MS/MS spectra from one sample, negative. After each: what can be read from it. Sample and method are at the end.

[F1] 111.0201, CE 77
41.9986 100 CNO- (C3H3NO lost)
111.0202 88 precursor
Call: The ion is C4H3N2O2-. Confidence 1.00. tR 1.8 min.

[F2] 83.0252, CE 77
83.0253 100 precursor
41.0146 34
41.9986 11 CNO- (C2H3N lost)
40.0068 7
40.0193 6 C2H2N- (HNCO lost)
68.0018 5 C2N2O-•
72.0949 3
Call: Ion C3H3N2O-, likely [M-H]- of C3H4N2O; structure open. Confidence 0.98. tR 1.7 min.
Chance of each structure for C3H4N2O [M-H]-: N-cyanoacetamide, CC(=O)NC#N: 25%; something else: 75%

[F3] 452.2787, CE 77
255.2331 100 C16H31O2- (C5H12NO5P lost)
78.9591 24 O3P-
196.0383 9 C5H11NO5P-
140.0117 5 C2H7NO4P-
Call: lysophosphatidylethanolamine; LPE 16:0; C21H44NO7P; [M-H]-. The spectrum gives chain length, not branching or attachment site. tR 1.8 min.

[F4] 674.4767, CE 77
253.2175 100 C16H29O2-
267.2333 68 C17H31O2-
241.2178 38 C15H29O2-
78.9591 30 O3P-
227.2023 28 C14H27O2-
239.2012 15 C15H27O2-
255.2334 10 C16H31O2-
140.0121 10 C2H7NO4P-
196.0393 5
152.9960 3
461.3372 3
109.8702 2
Call: Fragments are those of a phosphatidylethanolamine. Mass fits PE 31:1, C36H70NO8P, as [M-H]-. tR 1.7 min.

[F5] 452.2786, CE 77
255.2332 100 C16H31O2- (C5H12NO5P lost)
78.9591 20 O3P-
196.0383 10 C5H11NO5P-
140.0120 4
452.2787 3 precursor
Call: lysophosphatidylethanolamine; LPE 16:0; C21H44NO7P; [M-H]-. tR 1.7 min.

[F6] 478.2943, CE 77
281.2489 100 C18H33O2- (C5H12NO5P lost)
78.9592 19 O3P-
196.0383 5 C5H11NO5P-
140.0120 4
214.0491 2
Call: [M-H]- of LPE 18:1, C23H46NO7P (rule-based lipid annotation). tR 1.7 min.

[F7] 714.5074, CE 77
253.2174 100 C16H29O2-
281.2487 46 C18H33O2-
78.9591 19 O3P-
267.2331 9 C17H31O2-
140.0120 6 C2H7NO4P-
196.0381 3
Call: phosphatidylethanolamine; PE 16:1_18:1; C39H74NO8P; [M-H]-. Double-bond positions are not determined. tR 1.7 min.

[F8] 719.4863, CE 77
253.2175 100 C16H29O2-
255.2329 38 C16H31O2-
78.9591 28 O3P-
152.9960 11 C3H6O5P-
281.2480 5 C18H33O2-
719.4849 5 precursor
171.0065 3
483.2710 2
227.2021 2
Call: Lipid: PG 16:0_16:1 (C38H73O10P, [M-H]-). Double-bond positions are not determined. tR 1.7 min.

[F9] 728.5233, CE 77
267.2331 100 C17H31O2-
281.2486 47 C18H33O2-
78.9591 17 O3P-
140.0119 6 C2H7NO4P-
253.2168 5 C16H29O2-
295.2646 4 C19H35O2-
196.0383 4
Call: Head-group and chain ions give phosphatidylethanolamine: PE 17:1_18:1, C40H76NO8P, [M-H]-. Chain lengths come from the fragments; sn-positions and double-bond positions are open. tR 1.8 min.

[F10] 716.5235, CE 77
281.2487 100 C18H33O2-
255.2331 36 C16H31O2-
78.9591 14 O3P-
253.2175 6 C16H29O2-
140.0120 5 C2H7NO4P-
196.0382 3
254.2210 3
452.2788 2
Call: phosphatidylethanolamine; PE 16:0_18:1; C39H76NO8P; [M-H]-. Double-bond positions are not determined. tR 1.7 min.

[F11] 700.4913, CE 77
253.2175 100 C16H29O2-
267.2331 86 C17H31O2-
78.9591 24 O3P-
140.0127 8 C2H7NO4P-
281.2494 7 C18H33O2-
196.0390 4
255.2348 3
253.2677 3
464.2790 2
612.4077 2
Call: Lipid: PE 16:1_17:1 (C38H72NO8P, [M-H]-). tR 1.7 min.

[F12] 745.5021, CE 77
253.2174 100 C16H29O2-
281.2488 50 C18H33O2-
78.9591 28 O3P-
152.9959 11 C3H6O5P-
282.2520 4
279.2336 4
267.2334 4
745.5040 3 precursor
171.0068 3
253.1930 2
Call: Fragments are those of a phosphatidylglycerol (or its isomer BMP). Mass fits PG 16:1_18:1, C40H75O10P, as [M-H]-. tR 1.7 min.

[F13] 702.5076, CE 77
267.2330 100 C17H31O2-
255.2330 35 C16H31O2-
78.9591 12 O3P-
140.0119 5 C2H7NO4P-
253.2173 5 C16H29O2-
196.0381 3
281.2487 3
452.2782 2
Call: [M-H]- of PE 16:0_17:1, C38H74NO8P (rule-based lipid annotation). Double-bond positions are not determined. tR 1.7 min.

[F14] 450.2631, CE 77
253.2175 100 C16H29O2- (C5H12NO5P lost)
78.9591 11 O3P-
196.0386 2
214.0492 2
Call: Lipid: LPE 16:1 (C21H42NO7P, [M-H]-). tR 1.7 min.

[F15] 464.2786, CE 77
267.2332 100 C17H31O2- (C5H12NO5P lost)
78.9592 10 O3P-
196.0377 2
Call: LPE 17:1, C22H44NO7P, [M-H]-; lysophosphatidylethanolamine by its class-specific fragments. The chain is known only by its carbons and double bonds. tR 1.7 min.

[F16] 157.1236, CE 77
157.1236 100 precursor
59.0139 15 C2H3O2- (C7H14 lost)
65.0146 3
97.0659 3 C6H9O- (C3H8O lost)
130.0412 3
113.0981 2 C7H13O- (C2H4O lost)
139.0772 2
Call: Ion C9H17O2-, likely [M-H]- of C9H18O2; structure open. Confidence 0.95. tR 1.7 min.
Chance of each structure for C9H18O2 [M-H]-: 3,5,5-trimethyl-hexanoic acid, CC(CC(=O)O)CC(C)(C)C: 10%; something else: 90%

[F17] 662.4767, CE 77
227.2018 100 C14H27O2-
255.2331 38 C16H31O2-
78.9591 14 O3P-
140.0121 5 C2H7NO4P-
196.0381 3
241.2173 3
452.2766 2
Call: Lipid: PE 14:0_16:0 (C35H70NO8P, [M-H]-). The spectrum gives chain length, not branching or attachment site. tR 1.8 min.

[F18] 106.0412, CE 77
106.0413 100 precursor
41.0146 34
65.0146 6 C3HN2- (C2H3N lost)
64.0194 5 C4H2N- (CH2N2 lost)
Call: Ion C5H4N3-, likely [M-H]- of C5H5N3; structure open. Confidence 0.90. tR 1.7 min.
Chance of each structure for C5H5N3 [M-H]-: 5-ethynyl-1H-imidazol-2-amine, C#Cc1cnc(N)[nH]1: 11%; CC(CC#N)=NC#N (in silico): 4%; something else: 85%

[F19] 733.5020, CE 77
267.2330 100 C17H31O2-
255.2332 35 C16H31O2-
78.9591 26 O3P-
281.2482 10 C18H33O2-
152.9958 10 C3H6O5P-
253.2171 10 C16H29O2-
733.5012 7 precursor
269.2475 4
241.2173 4 C15H29O2-
171.0065 3
483.2747 2
Call: [M-H]- of PG 16:0_17:1, C39H75O10P (rule-based lipid annotation). Chain lengths come from the fragments; sn-positions and double-bond positions are open. tR 1.7 min.

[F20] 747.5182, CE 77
281.2487 100 C18H33O2-
255.2330 37 C16H31O2-
78.9591 26 O3P-
152.9959 12 C3H6O5P-
747.5204 5 precursor
171.0068 4
253.2171 4
483.2738 2
Call: PG 16:0_18:1, C40H77O10P, [M-H]-; phosphatidylglycerol (or its isomer BMP) by its class-specific fragments. Chain lengths come from the fragments; sn-positions and double-bond positions are open. tR 1.8 min.

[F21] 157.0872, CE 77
59.0140 100 C2H3O2- (C6H10O lost)
157.0880 68 precursor
85.0661 38 C5H9O- (C3H4O2 lost)
130.0410 22
139.0768 16 C8H11O2- (H2O lost)
113.0972 14 C7H13O- (CO2 lost)
127.8859 14
100.0976 14
76.9733 14
66.9393 13
55.0360 13
Call: Ion C8H13O3-, likely [M-H]- of C8H14O3; structure open. Confidence 0.96. tR 1.8 min.
Chance of each structure for C8H14O3 [M-H]-: 5-Oxooctanoic acid, CCCC(=O)CCCC(=O)O: 49%; 4-ethyl-5-oxohexanoic acid, CCC(CCC(=O)O)C(C)=O: 3%; 6-methyl-5-oxoheptanoic acid, CC(C)C(=O)CCCC(=O)O: 3%; something else: 45%

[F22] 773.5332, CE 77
281.2487 100 C18H33O2-
152.9962 8 C3H6O5P-
773.5316 3 precursor
Call: Head-group and chain ions give phosphatidylglycerol (or its isomer BMP): PG 18:1_18:1, C42H79O10P, [M-H]-. Chain lengths come from the fragments; sn-positions and double-bond positions are open. tR 1.8 min.

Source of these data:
Species: Escherichia coli
Acquired on: Thermo Orbitrap Exploris 240
Time: 2 h
Material: bacterial cell pellet
Dose: 4x MIC
Strain: clinical isolate
Sample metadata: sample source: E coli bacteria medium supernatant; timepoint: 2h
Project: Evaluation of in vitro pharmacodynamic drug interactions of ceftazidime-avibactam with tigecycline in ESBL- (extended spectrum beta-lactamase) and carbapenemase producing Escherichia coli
